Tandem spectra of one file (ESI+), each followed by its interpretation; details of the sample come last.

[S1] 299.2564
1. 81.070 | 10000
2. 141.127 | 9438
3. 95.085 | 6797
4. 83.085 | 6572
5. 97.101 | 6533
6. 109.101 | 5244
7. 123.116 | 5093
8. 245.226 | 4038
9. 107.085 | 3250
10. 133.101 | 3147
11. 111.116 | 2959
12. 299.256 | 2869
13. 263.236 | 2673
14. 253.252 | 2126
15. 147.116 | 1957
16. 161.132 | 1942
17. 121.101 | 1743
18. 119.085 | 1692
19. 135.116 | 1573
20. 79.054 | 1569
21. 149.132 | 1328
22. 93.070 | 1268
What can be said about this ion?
Main product ions: 141.127 C9H17O+, 109.101 C8H13+, 97.101 C7H13+, 95.085 C7H11+, 83.085 C6H11+, 81.070 C6H9+. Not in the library, but it fragments like FA 18:2 offset by +18.0106 = +H2O. Ion formula C18H35O3+. Most simply water added: a hydrated form, or a less dehydrated ion of the same compound, position undetermined. The formula is firmer than the structure. Eluted at 3.7 min.

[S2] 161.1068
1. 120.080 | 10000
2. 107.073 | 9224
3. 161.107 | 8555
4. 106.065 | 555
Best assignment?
Main product ions: 120.080 C8H10N+, 106.065 C7H8N+. The ion is C10H13N2+. Likely class: Organonitrogen compounds. Confidence 1.00. Eluted at 3.8 min.

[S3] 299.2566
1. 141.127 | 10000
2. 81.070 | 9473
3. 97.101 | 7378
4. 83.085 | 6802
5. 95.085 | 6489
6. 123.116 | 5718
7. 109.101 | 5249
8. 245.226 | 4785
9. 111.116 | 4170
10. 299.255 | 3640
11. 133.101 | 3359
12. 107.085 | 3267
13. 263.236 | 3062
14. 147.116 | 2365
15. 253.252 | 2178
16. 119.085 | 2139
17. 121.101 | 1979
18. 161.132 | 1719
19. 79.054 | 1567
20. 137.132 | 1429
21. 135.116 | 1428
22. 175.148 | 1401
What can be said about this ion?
Fragments: 141.127 C9H17O+, 97.101 C7H13+, 81.070 C6H9+. The ion is C18H35O3+. Confidence 1.00. Eluted at 3.8 min.

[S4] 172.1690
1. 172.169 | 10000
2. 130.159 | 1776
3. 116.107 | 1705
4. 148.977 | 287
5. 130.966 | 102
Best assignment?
C10H22NO+; most likely C10H21NO as [M+H]+. No structure assigned. Likely class: Carboxylic acids and derivatives. Confidence 0.98. Eluted at 3.8 min.
Ranked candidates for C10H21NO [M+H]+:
- N,N-Dibutylacetamide, CCCCN(CCCC)C(C)=O: 0.17
- something else: 0.83

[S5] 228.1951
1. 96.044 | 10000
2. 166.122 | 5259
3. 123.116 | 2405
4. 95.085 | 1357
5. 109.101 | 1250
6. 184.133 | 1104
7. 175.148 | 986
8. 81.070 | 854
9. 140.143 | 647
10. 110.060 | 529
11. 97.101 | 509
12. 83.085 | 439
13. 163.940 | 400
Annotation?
Main product ions: 166.122 C10H16NO+, 96.044 C5H6NO+. C13H26NO2+; most likely C13H25NO2 as [M+H]+. No structure assigned. Confidence 0.73. Eluted at 3.8 min.
Ranked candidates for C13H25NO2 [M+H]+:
- 13-aminotridec-8-enoic acid, NCCCCC=CCCCCCCC(=O)O: 0.26
- 1-(heptan-2-ylamino)cyclopentane-1-carboxylic acid, CCCCCC(C)NC1(C(=O)O)CCCC1: 0.06
- 12-oxotridecanamide, CC(=O)CCCCCCCCCCC(N)=O: 0.05
- 3-aminotridec-4-enoic acid, CCCCCCCCC=CC(N)CC(=O)O: 0.03
- something else: 0.60

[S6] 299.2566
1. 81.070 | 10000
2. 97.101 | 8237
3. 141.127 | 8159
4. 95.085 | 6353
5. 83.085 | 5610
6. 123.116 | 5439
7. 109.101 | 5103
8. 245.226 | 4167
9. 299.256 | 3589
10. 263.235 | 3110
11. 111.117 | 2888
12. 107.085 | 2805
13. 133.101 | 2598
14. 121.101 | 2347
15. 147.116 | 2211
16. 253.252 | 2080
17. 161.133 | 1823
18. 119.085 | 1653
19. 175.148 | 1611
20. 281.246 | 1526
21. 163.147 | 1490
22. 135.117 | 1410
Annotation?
Assigned ions: 141.127 C9H17O+, 97.101 C7H13+, 95.085 C7H11+, 81.070 C6H9+. The ion is C18H35O3+. Confidence 1.00. Eluted at 4.0 min.

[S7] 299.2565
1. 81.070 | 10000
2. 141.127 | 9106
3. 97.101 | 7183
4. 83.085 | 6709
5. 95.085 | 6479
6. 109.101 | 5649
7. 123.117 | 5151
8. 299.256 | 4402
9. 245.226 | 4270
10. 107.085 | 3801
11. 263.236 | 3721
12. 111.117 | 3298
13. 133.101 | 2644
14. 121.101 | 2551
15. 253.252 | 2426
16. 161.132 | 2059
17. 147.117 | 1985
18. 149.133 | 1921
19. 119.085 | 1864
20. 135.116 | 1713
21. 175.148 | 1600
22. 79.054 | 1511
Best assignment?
Fragment formulas: 141.127 C9H17O+, 109.101 C8H13+, 97.101 C7H13+, 95.085 C7H11+, 83.085 C6H11+, 81.070 C6H9+. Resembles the [M+H]+ spectrum of FA 18:2 (m/z 281.2475); the precursor differs by +H2O. That gives C18H35O3+. Probably water added: a hydrated form, or a less dehydrated ion of the same compound; the site is not known. The link is tentative. Eluted at 4.2 min.

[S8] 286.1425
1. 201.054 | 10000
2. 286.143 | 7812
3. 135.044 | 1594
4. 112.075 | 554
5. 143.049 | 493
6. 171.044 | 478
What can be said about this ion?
The precursor loses C5H11N (piperidine) to 201.054. Putatively Piperine (C17H19NO3, [M+H]+): N1(C(=O)C=CC=Cc2ccc3c(c2)OCO3)CCCCC1. Eluted at 4.3 min.

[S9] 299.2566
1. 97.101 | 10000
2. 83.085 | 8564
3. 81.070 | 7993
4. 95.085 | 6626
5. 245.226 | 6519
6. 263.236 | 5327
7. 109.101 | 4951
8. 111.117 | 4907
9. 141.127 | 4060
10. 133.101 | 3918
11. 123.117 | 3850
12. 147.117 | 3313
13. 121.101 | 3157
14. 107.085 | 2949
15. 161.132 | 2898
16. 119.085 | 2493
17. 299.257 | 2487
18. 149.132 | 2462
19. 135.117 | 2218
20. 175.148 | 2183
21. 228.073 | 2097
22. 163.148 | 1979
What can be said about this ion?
Main product ions: 263.236 C18H31O+, 245.226 C18H29+, 97.101 C7H13+, 95.085 C7H11+, 83.085 C6H11+, 81.070 C6H9+. The ion is C18H35O3+. Confidence 1.00. Eluted at 4.4 min.

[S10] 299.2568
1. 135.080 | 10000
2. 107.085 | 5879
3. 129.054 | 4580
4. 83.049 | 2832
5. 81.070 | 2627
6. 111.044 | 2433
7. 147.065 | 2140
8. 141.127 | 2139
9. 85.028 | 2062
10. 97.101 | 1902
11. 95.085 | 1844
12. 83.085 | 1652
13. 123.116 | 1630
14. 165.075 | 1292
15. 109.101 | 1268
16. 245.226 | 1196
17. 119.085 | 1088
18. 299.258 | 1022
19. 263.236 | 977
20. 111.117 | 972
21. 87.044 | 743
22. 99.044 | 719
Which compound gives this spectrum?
Peaks explained: 135.080 C9H11O+, 129.054 C6H9O3+, 111.044 C6H7O2+, 107.085 C8H11+, 83.049 C5H7O+, 81.070 C6H9+. The ion is C18H35O3+. Confidence 1.00. Eluted at 4.5 min.

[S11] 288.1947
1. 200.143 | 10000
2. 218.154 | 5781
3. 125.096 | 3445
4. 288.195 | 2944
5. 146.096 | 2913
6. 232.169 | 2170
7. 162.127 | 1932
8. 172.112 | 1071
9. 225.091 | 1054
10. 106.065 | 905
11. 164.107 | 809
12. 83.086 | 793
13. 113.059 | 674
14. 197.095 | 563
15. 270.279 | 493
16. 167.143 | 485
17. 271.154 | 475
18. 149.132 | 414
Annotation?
Peaks explained: 218.154 C14H20NO+, 200.143 C14H18N+, 125.096 C8H13O+. The ion is C18H26NO2+. Confidence 0.99. Eluted at 4.6 min.

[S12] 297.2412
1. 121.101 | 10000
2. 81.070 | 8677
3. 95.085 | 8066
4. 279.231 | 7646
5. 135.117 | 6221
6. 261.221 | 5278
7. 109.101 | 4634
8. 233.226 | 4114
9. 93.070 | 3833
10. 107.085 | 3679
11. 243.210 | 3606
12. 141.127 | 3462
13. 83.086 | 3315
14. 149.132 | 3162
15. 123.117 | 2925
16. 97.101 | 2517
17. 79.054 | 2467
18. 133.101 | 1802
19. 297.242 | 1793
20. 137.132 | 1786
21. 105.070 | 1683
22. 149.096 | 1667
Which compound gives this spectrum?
Fragments: 279.231 C18H31O2+, 121.101 C9H13+, 95.085 C7H11+, 81.070 C6H9+. The ion is C18H33O3+. Confidence 1.00. Eluted at 4.8 min.

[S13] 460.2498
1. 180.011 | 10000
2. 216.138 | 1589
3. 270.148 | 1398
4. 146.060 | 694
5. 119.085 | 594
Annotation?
Fragments: 216.138 C14H18NO+, 180.011 C8H6NO2S+. Best ion formula, uncertain: C26H38NO4S+. Confidence 0.60. Eluted at 5.0 min.

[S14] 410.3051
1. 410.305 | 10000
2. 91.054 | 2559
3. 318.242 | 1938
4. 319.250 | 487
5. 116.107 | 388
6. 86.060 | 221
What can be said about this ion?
Peaks explained: 318.242 C20H32NO2+, 116.107 C6H14NO+, 91.054 C7H7+. The ion is C27H40NO2+. Confidence 1.00. Eluted at 5.1 min.

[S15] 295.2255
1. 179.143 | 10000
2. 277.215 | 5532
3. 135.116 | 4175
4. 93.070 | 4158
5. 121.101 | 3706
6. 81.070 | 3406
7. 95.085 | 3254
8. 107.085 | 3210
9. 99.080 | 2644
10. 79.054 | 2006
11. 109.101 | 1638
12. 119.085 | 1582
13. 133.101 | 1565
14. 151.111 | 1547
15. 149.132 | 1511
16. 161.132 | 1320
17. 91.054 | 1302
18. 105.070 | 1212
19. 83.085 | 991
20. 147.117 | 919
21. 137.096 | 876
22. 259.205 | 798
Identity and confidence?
Fragments: 277.215 C18H29O2+, 179.143 C12H19O+, 135.116 C10H15+, 121.101 C9H13+, 93.070 C7H9+, 81.070 C6H9+. FA 18:3;O, C18H30O3, [M+H]+ (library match). Compound class: fatty acid. Eluted at 5.3 min.

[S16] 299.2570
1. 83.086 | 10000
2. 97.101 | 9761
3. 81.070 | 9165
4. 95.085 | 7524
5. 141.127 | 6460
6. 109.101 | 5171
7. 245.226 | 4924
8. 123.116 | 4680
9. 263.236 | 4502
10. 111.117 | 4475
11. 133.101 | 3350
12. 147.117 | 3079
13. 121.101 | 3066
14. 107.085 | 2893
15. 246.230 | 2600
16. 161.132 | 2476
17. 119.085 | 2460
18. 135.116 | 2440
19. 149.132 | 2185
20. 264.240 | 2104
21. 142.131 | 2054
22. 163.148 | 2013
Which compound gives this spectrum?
The ion is C18H35O3+. Confidence 1.00. Eluted at 5.3 min.

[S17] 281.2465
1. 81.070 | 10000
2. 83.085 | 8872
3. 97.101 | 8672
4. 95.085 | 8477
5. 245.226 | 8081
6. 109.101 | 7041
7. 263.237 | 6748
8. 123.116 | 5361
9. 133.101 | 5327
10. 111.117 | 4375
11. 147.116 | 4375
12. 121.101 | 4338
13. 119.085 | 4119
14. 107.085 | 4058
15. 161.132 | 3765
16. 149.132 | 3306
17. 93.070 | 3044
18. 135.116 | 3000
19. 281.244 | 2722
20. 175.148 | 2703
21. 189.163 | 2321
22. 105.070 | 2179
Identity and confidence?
Assigned ions: 83.085 C6H11+, 81.070 C6H9+. The ion is C18H33O2+. Likely class: Fatty Acyls. Confidence 1.00. Eluted at 5.4 min.

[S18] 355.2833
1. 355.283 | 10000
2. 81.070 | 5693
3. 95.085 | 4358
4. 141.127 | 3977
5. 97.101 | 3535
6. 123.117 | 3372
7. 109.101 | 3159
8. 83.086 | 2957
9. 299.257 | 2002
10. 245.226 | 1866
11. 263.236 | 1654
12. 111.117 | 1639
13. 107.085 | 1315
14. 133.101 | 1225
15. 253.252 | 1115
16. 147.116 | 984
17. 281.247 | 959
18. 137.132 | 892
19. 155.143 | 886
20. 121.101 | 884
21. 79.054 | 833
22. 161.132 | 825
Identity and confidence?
Peaks explained: 95.085 C7H11+, 81.070 C6H9+. The ion is C21H39O4+. Confidence 1.00. Eluted at 5.4 min.

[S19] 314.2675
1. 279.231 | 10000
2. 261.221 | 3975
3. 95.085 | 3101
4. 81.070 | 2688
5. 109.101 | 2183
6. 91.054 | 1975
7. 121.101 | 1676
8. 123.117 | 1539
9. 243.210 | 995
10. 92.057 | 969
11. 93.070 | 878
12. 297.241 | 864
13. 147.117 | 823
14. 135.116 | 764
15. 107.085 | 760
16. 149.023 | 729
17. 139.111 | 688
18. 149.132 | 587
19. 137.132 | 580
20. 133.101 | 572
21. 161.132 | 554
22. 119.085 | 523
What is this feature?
Peaks explained: 279.231 C18H31O2+, 261.221 C18H29O+, 95.085 C7H11+, 81.070 C6H9+. The ion is C18H36NO3+. Confidence 1.00. Eluted at 5.4 min.

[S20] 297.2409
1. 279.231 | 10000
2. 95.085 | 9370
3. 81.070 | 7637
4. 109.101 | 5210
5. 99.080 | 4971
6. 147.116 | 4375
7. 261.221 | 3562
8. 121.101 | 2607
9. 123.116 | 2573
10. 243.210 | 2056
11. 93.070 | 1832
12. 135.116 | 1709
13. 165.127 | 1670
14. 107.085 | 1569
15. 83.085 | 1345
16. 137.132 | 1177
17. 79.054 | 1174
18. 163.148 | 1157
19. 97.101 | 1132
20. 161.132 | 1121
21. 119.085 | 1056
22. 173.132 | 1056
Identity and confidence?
Assigned ions: 279.231 C18H31O2+, 95.085 C7H11+, 81.070 C6H9+. The ion is C18H33O3+. Confidence 1.00. Eluted at 5.5 min.

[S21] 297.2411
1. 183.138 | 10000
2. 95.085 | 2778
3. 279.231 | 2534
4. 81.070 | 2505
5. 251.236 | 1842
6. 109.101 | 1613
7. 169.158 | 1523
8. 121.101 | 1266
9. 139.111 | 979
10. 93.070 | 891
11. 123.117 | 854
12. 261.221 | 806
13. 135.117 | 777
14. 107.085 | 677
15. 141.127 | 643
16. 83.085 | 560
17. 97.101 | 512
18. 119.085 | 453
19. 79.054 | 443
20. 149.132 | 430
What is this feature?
Fragment formulas: 279.231 C18H31O2+, 183.138 C11H19O2+, 95.085 C7H11+, 81.070 C6H9+. The ion is C18H33O3+. Confidence 1.00. Eluted at 5.6 min.

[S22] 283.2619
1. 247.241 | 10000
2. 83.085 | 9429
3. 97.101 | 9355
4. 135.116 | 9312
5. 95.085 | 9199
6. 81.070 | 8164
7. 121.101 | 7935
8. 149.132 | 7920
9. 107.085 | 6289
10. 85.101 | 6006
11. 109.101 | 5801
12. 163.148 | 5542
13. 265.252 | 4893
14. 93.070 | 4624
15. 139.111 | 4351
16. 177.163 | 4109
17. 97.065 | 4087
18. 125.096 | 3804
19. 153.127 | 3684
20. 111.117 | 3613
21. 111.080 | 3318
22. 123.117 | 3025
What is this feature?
Peaks explained: 247.241 C18H31+, 97.101 C7H13+, 83.085 C6H11+. The ion is C18H35O2+. Confidence 1.00. Eluted at 5.7 min.

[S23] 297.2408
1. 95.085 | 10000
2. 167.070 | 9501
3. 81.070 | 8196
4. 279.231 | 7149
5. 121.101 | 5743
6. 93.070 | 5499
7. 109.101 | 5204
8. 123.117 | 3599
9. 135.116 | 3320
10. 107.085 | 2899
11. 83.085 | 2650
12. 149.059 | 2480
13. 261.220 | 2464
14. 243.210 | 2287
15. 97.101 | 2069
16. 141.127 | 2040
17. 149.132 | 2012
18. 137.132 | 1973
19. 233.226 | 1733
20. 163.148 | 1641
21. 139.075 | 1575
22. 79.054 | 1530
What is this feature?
Peaks explained: 279.231 C18H31O2+, 121.101 C9H13+, 109.101 C8H13+, 95.085 C7H11+, 93.070 C7H9+, 81.070 C6H9+. The ion is C18H33O3+. Confidence 1.00. Eluted at 5.7 min.

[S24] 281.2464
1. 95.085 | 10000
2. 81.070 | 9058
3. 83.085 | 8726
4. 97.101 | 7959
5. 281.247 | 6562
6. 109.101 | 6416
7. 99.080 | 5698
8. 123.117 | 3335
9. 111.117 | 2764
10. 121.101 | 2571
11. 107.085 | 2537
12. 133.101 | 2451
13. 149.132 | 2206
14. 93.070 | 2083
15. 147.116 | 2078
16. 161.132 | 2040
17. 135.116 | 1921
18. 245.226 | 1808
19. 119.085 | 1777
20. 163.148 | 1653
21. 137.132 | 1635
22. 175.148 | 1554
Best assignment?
Peaks explained: 109.101 C8H13+, 99.080 C6H11O+, 97.101 C7H13+, 95.085 C7H11+, 83.085 C6H11+, 81.070 C6H9+. The ion is C18H33O2+. Confidence 1.00. Eluted at 5.7 min.

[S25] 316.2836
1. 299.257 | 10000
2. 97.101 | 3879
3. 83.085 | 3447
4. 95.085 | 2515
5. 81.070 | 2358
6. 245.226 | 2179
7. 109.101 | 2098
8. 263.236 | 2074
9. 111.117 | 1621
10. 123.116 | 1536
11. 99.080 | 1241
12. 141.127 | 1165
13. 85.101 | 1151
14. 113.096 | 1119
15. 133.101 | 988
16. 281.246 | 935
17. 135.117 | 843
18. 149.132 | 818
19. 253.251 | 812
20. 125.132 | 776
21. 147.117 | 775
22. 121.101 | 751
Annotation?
C18H38NO3+; most likely C18H34O3 as [M+NH4]+. No structure assigned. Likely class: Fatty Acyls. Confidence 0.97. Eluted at 5.7 min.
Ranked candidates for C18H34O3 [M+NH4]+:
- FA 18:1+1O, CCCCCCCCC1OC1CCCCCCCC(=O)O: 0.29
- 10-Oxooctadecanoic acid, CCCCCCCCC(=O)CCCCCCCCC(=O)O: 0.25
- 9-Oxooctadecanoic acid, CCCCCCCCCC(=O)CCCCCCCC(=O)O: 0.04
- something else: 0.42

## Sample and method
Species: Homo sapiens
Mass spectrometer: Q Exactive
Study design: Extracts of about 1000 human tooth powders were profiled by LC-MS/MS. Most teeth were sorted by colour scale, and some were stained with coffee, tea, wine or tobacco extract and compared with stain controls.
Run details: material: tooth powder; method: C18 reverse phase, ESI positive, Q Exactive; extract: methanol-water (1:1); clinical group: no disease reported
Project: phase2 1000 teeth
Keywords: Teeth, Stains
Accession: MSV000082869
